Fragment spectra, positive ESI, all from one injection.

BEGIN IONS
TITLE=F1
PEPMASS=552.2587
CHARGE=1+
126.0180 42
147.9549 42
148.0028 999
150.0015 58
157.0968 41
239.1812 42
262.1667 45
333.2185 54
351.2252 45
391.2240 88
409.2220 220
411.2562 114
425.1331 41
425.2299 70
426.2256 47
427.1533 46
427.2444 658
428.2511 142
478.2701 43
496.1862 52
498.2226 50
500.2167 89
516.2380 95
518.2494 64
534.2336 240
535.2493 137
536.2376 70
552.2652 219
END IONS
Likely formula C26H43NO8S ([M+Na]+, ion C26H43NNaO8S+). Likely class: Steroids and steroid derivatives. Estimated probability 0.96. Elutes at 218 s.
Annotated peaks: 552.2652 = C26H43NNaO8S+ (precursor) | 262.1667 = C12H24NO5+ | 126.0180 = C5H4NO3+
Ranked candidates for C26H43NO8S [M+Na]+: CC(CCC(=O)NCCS(=O)(=O)O)C1CCC2C3C(O)C(O)C4CC(=O)CCC4(C)C3CC(O)C12C (14%) | none of these (86%)

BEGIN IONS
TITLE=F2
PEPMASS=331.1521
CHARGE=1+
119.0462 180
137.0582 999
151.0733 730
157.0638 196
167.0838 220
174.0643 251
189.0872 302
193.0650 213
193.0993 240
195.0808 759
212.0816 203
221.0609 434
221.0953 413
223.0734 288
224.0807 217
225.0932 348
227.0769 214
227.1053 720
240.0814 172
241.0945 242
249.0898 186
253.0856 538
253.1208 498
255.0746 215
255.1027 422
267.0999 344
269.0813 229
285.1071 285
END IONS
Likely formula C19H22O5 ([M+H]+, ion C19H23O5+). Estimated probability 0.97. Elutes at 221 s.
Annotated peaks: 269.0813 = C16H13O4+ (C3H10O lost) | 267.0999 = C17H15O3+ (C2H8O2 lost) | 255.1027 = C16H15O3+ (C3H8O2 lost) | 253.1208 = C17H17O2+ (C2H6O3 lost) | 253.0856 = C16H13O3+ (C3H10O2 lost) | 249.0898 = C17H13O2+ (C2H10O3 lost) | 227.1053 = C15H15O2+ | 225.0932 = C15H13O2+ | 221.0953 = C16H13O+ | 195.0808 = C14H11O+ | 193.0993 = C15H13+ | 167.0838 = C13H11+ | 157.0638 = C11H9O+ | 151.0733 = C9H11O2+ | 137.0582 = C8H9O2+

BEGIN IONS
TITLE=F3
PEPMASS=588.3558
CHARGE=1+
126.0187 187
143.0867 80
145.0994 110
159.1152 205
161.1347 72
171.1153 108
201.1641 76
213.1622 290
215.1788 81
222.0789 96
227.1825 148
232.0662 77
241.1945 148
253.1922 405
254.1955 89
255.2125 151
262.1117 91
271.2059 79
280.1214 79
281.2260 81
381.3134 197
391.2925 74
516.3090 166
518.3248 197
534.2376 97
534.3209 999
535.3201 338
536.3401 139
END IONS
Tentative composition C30H54NO8S+. This ion alone may not settle the call. Estimated probability 0.78. Elutes at 301 s.
Annotated peaks: 534.3209 = C30H48NO5S+ (3 H2O lost) | 516.3090 = C30H46NO4S+ (H8O4 lost) | 280.1214 = C11H22NO5S+ | 262.1117 = C11H20NO4S+ | 253.1922 = C19H25+ | 241.1945 = C18H25+ | 227.1825 = C14H27S+ | 222.0789 = C8H16NO4S+ | 215.1788 = C16H23+ | 213.1622 = C16H21+ | 201.1641 = C15H21+ | 171.1153 = C13H15+ | 161.1347 = C9H21S+ | 159.1152 = C12H15+ | 145.0994 = C11H13+ | 143.0867 = C11H11+ | 126.0187 = C5H4NO3+

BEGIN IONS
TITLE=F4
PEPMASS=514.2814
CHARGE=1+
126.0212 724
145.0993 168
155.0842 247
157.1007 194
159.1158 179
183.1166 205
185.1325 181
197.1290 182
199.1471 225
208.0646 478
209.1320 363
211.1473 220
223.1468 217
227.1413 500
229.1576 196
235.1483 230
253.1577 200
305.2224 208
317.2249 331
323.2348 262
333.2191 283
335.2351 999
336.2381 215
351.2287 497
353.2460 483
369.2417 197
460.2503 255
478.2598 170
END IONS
[M+H]+ of C26H43NO7S; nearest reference OC1CC2CC(=O)CCC2(C)C2CC(O)C3(C)C(C(C)CCC(=O)NCCS(=O)(=O)O)CCC3C12, or a close isomer. Elutes at 222 s.
Annotated peaks: 478.2598 = C26H40NO5S+ (2 H2O lost) | 460.2503 = C26H38NO4S+ (3 H2O lost) | 353.2460 = C24H33O2+ | 335.2351 = C24H31O+ | 317.2249 = C24H29+ | 253.1577 = C18H21O+ | 229.1576 = C16H21O+ | 227.1413 = C16H19O+ | 223.1468 = C17H19+ | 211.1473 = C16H19+ | 209.1320 = C16H17+ | 208.0646 = C7H14NO4S+ | 199.1471 = C15H19+ | 185.1325 = C14H17+ | 183.1166 = C14H15+ | 159.1158 = C12H15+ | 157.1007 = C12H13+ | 145.0993 = C11H13+ | 126.0212 = C2H8NO3S+

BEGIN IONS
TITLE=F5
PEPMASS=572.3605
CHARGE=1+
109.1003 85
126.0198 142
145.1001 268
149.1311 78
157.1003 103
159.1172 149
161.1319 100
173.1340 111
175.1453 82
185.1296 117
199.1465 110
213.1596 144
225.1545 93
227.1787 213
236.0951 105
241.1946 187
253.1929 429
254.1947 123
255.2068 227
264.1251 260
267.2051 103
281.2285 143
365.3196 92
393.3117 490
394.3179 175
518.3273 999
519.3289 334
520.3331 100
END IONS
Likely formula C30H53NO7S ([M+H]+, ion C30H54NO7S+). Likely class: Steroids and steroid derivatives. Estimated probability 0.85. Elutes at 303 s.
Annotated peaks: 518.3273 = C30H48NO4S+ (3 H2O lost) | 393.3117 = C28H41O+ | 253.1929 = C19H25+ | 241.1946 = C18H25+ | 236.0951 = C9H18NO4S+ | 227.1787 = C17H23+ | 199.1465 = C15H19+ | 161.1319 = C12H17+ | 159.1172 = C12H15+ | 157.1003 = C12H13+ | 149.1311 = C11H17+ | 145.1001 = C11H13+ | 126.0198 = C5H4NO3+ | 109.1003 = C8H13+
Ranked candidates for C30H53NO7S [M+H]+: CC(CCC(C)C1CCC2C3C(O)CC4CC(O)CCC4(C)C3CC(O)C12C)C(C)C(=O)NCCS(=O)(=O)O (in silico) (11%) | CC(C)C(CCC(C)C1CCC2C3C(O)CC4CC(O)CCC4(C)C3CC(O)C12C)C(=O)NCCS(=O)(=O)O (in silico) (3%) | none of these (86%)

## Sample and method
Source given for the study: animalia
MS platform: maXis
Preparation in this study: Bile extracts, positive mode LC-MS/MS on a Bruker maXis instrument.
Material: bile
Method: positive mode LC-MS/MS, maXis
Data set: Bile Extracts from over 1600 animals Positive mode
